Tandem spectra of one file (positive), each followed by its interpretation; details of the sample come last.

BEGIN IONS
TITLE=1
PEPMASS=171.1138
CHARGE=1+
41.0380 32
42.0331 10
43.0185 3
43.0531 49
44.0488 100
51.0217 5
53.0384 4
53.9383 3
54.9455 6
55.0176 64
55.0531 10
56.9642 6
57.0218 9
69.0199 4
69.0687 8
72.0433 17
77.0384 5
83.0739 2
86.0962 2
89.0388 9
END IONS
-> The ion is C8H15N2O2+. (p = 0.96). Observed at 128 s.
Peak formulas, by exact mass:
- 89.0388 = C7H5+ (CH10N2O2 lost)
- 77.0384 = C6H5+ (C2H10N2O2 lost)
- 72.0433 = C3H6NO+ (C5H9NO lost)
- 69.0687 = C5H9+
- 55.0531 = C4H7+
- 55.0176 = C3H3O+
- 53.0384 = C4H5+
- 51.0217 = C4H3+
- 44.0488 = C2H6N+
- 43.0531 = C3H7+
- 42.0331 = C2H4N+
- 41.0380 = C3H5+

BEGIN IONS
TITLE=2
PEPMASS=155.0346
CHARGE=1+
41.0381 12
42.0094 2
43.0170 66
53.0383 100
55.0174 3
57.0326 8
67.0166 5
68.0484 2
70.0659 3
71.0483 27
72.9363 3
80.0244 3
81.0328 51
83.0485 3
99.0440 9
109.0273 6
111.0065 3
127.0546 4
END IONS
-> C7H7O4+; most likely C7H6O4 as [M+H]+. No structure assigned. (p = 0.96). Observed at 129 s.
Peak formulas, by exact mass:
- 109.0273 = C6H5O2+ (CH2O2 lost)
- 99.0440 = C5H7O2+ (C2O2 lost)
- 81.0328 = C5H5O+ (C2H2O3 lost)
- 71.0483 = C4H7O+ (C3O3 lost)
- 67.0166 = C4H3O+ (C3H4O3 lost)
- 57.0326 = C3H5O+ (C4H2O3 lost)
- 53.0383 = C4H5+
- 43.0170 = C2H3O+
- 41.0381 = C3H5+
Candidates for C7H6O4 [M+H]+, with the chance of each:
- Terreic acid, CC1=C(O)C(=O)C2OC2C1=O 0.07
- patulin, O=C1C=C2C(=CCOC2O)O1 0.05
- not listed 0.88

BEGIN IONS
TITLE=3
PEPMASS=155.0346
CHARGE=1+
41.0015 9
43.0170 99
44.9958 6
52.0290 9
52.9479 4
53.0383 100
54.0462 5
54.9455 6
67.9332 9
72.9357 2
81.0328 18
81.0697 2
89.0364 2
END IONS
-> C7H7O4+; most likely C7H6O4 as [M+H]+. No structure assigned. (p = 0.95). Observed at 129 s.
Peak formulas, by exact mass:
- 81.0328 = C5H5O+ (C2H2O3 lost)
- 53.0383 = C4H5+
- 43.0170 = C2H3O+
- 41.0015 = C2HO+
Candidates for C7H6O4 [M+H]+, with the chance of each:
- 3-methyl-4-oxopyran-2-carboxylic acid, Cc1c(C(=O)O)occc1=O 0.23
- Cc1occc(=O)c1C(=O)O (in silico) 0.09
- 2-acetyl-3-hydroxypyran-4-one, CC(=O)c1occc(=O)c1O 0.05
- not listed 0.63

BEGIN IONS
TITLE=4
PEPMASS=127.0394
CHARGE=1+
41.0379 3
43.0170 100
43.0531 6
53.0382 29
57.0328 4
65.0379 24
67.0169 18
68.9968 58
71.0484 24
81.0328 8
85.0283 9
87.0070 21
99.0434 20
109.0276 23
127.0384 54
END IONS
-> The ion is C6H7O3+. Likely class: Pyrans. (p = 0.99). Observed at 130 s.
Peak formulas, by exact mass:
- 127.0384 = precursor
- 109.0276 = C6H5O2+ (H2O lost)
- 99.0434 = C5H7O2+ (CO lost)
- 87.0070 = C3H3O3+ (C3H4 lost)
- 85.0283 = C4H5O2+ (C2H2O lost)
- 81.0328 = C5H5O+ (CH2O2 lost)
- 71.0484 = C4H7O+ (C2O2 lost)
- 68.9968 = C3HO2+ (C3H6O lost)
- 67.0169 = C4H3O+ (C2H4O2 lost)
- 65.0379 = C5H5+ (CH2O3 lost)
- 57.0328 = C3H5O+ (C3H2O2 lost)
- 53.0382 = C4H5+ (C2H2O3 lost)
- 43.0531 = C3H7+ (C3O3 lost)
- 43.0170 = C2H3O+ (C4H4O2 lost)

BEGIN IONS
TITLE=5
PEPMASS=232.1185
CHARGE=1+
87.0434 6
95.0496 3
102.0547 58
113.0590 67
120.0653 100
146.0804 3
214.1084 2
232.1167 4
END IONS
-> C10H18NO5+; most likely C10H17NO5 as [M+H]+. No structure assigned. (p = 0.94). Observed at 131 s.
Peak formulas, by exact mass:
- 232.1167 = precursor
- 120.0653 = C4H10NO3+
- 113.0590 = C6H9O2+
- 102.0547 = C4H8NO2+
- 87.0434 = C4H7O2+
Candidates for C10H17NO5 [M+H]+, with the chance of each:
- CC(=CC(=O)N(O)CCCC(=O)O)CCO (in silico) 0.21
- not listed 0.79

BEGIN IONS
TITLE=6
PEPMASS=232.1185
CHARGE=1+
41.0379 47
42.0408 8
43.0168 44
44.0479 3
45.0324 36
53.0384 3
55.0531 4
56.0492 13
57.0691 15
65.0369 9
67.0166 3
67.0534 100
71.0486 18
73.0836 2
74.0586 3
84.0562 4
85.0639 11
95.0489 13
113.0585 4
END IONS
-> C10H18NO5+; most likely C10H17NO5 as [M+H]+. No structure assigned. (p = 0.95). Observed at 131 s.
Peak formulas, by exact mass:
- 113.0585 = C6H9O2+
- 95.0489 = C6H7O+
- 85.0639 = C5H9O+
- 71.0486 = C4H7O+
- 67.0534 = C5H7+
- 57.0691 = C4H9+
- 56.0492 = C3H6N+
- 55.0531 = C4H7+
- 45.0324 = C2H5O+
- 43.0168 = C2H3O+
- 41.0379 = C3H5+
Candidates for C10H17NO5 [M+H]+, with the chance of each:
- CC(=CC(=O)N(O)CCCC(=O)O)CCO (in silico) 0.15
- not listed 0.85

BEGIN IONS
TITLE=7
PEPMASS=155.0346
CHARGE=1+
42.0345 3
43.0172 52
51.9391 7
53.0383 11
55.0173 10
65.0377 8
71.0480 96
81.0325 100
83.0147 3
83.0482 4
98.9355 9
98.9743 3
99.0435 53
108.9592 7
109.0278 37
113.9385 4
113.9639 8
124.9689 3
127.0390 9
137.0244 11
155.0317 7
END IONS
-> Level 3: C7H6O4 | [M+H]+ | patulin or isomer | C12=CC(=O)OC1=CCOC2O. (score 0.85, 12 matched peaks). Observed at 132 s.
Peak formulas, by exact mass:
- 155.0317 = precursor
- 127.0390 = C6H7O3+ (CO lost)
- 109.0278 = C6H5O2+ (CH2O2 lost)
- 99.0435 = C5H7O2+ (C2O2 lost)
- 83.0482 = C5H7O+ (C2O3 lost)
- 81.0325 = C5H5O+ (C2H2O3 lost)
- 71.0480 = C4H7O+ (C3O3 lost)
- 65.0377 = C5H5+ (C2H2O4 lost)
- 55.0173 = C3H3O+
- 53.0383 = C4H5+

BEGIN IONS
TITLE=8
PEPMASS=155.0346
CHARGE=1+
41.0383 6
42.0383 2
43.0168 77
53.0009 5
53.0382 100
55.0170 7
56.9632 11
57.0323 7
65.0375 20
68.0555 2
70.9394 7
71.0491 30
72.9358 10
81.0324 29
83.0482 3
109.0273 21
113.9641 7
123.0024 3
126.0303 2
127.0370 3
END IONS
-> C7H7O4+; most likely C7H6O4 as [M+H]+. No structure assigned. (p = 0.95). Observed at 132 s.
Peak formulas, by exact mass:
- 109.0273 = C6H5O2+ (CH2O2 lost)
- 81.0324 = C5H5O+ (C2H2O3 lost)
- 71.0491 = C4H7O+ (C3O3 lost)
- 65.0375 = C5H5+ (C2H2O4 lost)
- 57.0323 = C3H5O+ (C4H2O3 lost)
- 55.0170 = C3H3O+
- 53.0382 = C4H5+
- 43.0168 = C2H3O+
- 41.0383 = C3H5+
Candidates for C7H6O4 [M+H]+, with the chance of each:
- Terreic acid, CC1=C(O)C(=O)C2OC2C1=O 0.06
- patulin, O=C1C=C2C(=CCOC2O)O1 0.05
- not listed 0.89

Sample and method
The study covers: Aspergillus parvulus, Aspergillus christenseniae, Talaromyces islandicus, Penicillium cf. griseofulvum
Acquired on: 6545 Q-TOF LC/MS
Data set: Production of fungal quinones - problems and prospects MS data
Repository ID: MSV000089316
